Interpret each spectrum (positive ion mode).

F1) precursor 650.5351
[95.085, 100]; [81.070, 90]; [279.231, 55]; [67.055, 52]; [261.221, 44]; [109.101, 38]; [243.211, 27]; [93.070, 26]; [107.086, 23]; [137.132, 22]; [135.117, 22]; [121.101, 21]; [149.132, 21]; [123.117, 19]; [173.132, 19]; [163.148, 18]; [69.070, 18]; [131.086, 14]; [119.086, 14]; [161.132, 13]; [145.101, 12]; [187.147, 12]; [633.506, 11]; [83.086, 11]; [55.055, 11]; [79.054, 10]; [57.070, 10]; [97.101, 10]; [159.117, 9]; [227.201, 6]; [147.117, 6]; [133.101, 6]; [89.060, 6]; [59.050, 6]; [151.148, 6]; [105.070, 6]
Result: Formula C39H68O6 ([M+NH4]+), rings plus double bonds: 6. No structure assigned. tR 551 s.
Assigned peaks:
- m/z 55.055 C4H7+
- m/z 57.070 C4H9+
- m/z 59.050 C3H7O+
- m/z 67.055 C5H7+
- m/z 69.070 C5H9+
- m/z 79.054 C6H7+
- m/z 81.070 C6H9+
- m/z 83.086 C6H11+
- m/z 93.070 C7H9+
- m/z 95.085 C7H11+
- m/z 97.101 C7H13+
- m/z 105.070 C8H9+
- m/z 107.086 C8H11+
- m/z 109.101 C8H13+
- m/z 119.086 C9H11+
- m/z 121.101 C9H13+
- m/z 123.117 C9H15+
- m/z 131.086 C10H11+
- m/z 135.117 C10H15+
- m/z 137.132 C10H17+
- m/z 145.101 C11H13+
- m/z 147.117 C11H15+
- m/z 149.132 C11H17+
- m/z 151.148 C11H19+
- m/z 159.117 C12H15+
- m/z 161.132 C12H17+
- m/z 163.148 C12H19+
- m/z 173.132 C13H17+
- m/z 187.147 C14H19+
- m/z 227.201 C14H27O2+
- m/z 243.211 C18H27+
- m/z 261.221 C18H29O+
- m/z 279.231 C18H31O2+
- m/z 633.506 C39H69O6+ loss of NH3

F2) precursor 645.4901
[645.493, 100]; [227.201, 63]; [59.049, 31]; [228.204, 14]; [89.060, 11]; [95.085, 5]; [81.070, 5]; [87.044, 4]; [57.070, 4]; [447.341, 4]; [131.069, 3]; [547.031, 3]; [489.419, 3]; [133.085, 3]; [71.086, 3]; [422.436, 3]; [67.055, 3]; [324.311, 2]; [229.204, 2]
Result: C34H70NaO9+; most likely C34H70O9 as [M+Na]+. No structure assigned. Another ion of the same compound would help confirm this. Estimated probability 0.92. tR 535 s.
Assigned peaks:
- m/z 57.070 C4H9+
- m/z 59.049 C3H7O+
- m/z 67.055 C5H7+
- m/z 71.086 C5H11+
- m/z 81.070 C6H9+
- m/z 87.044 C4H7O2+
- m/z 95.085 C7H11+
- m/z 131.069 C6H11O3+
- m/z 227.201 C14H27O2+
- m/z 645.493 precursor

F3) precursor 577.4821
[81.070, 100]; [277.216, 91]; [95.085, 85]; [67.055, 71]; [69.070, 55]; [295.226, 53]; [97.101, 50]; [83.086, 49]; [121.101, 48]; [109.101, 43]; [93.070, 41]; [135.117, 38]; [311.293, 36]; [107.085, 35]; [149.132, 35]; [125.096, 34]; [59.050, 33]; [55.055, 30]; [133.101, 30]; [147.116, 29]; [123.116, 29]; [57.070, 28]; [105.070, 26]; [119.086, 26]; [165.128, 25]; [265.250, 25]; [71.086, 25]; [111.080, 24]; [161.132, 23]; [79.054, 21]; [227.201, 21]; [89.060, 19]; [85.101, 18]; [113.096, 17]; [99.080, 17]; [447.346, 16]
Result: Ion formula probably C36H65O5+. Estimated probability 0.56. tR 534 s.
Assigned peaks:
- m/z 55.055 C4H7+
- m/z 57.070 C4H9+
- m/z 59.050 C3H7O+
- m/z 67.055 C5H7+
- m/z 69.070 C5H9+
- m/z 71.086 C5H11+
- m/z 79.054 C6H7+
- m/z 81.070 C6H9+
- m/z 83.086 C6H11+
- m/z 85.101 C6H13+
- m/z 93.070 C7H9+
- m/z 95.085 C7H11+
- m/z 97.101 C7H13+
- m/z 99.080 C6H11O+
- m/z 105.070 C8H9+
- m/z 107.085 C8H11+
- m/z 109.101 C8H13+
- m/z 111.080 C7H11O+
- m/z 113.096 C7H13O+
- m/z 119.086 C9H11+
- m/z 121.101 C9H13+
- m/z 123.116 C9H15+
- m/z 125.096 C8H13O+
- m/z 135.117 C10H15+
- m/z 147.116 C11H15+
- m/z 149.132 C11H17+
- m/z 161.132 C12H17+
- m/z 165.128 C11H17O+
- m/z 227.201 C14H27O2+
- m/z 277.216 C18H29O2+
- m/z 295.226 C18H31O3+
- m/z 311.293 C20H39O2+
- m/z 447.346 C28H47O4+

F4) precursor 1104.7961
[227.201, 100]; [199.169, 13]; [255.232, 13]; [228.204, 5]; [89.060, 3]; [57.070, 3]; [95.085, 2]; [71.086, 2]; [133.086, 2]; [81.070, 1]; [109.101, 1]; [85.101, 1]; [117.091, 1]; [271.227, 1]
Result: No confident match or formula. tR 543 s.

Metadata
Organism or sample type: Homo sapiens
Mass spectrometer: Q Exactive
Study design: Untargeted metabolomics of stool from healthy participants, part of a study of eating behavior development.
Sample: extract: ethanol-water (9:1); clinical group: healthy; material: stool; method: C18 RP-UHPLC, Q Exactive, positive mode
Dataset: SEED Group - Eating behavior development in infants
Keywords: Metabolomics
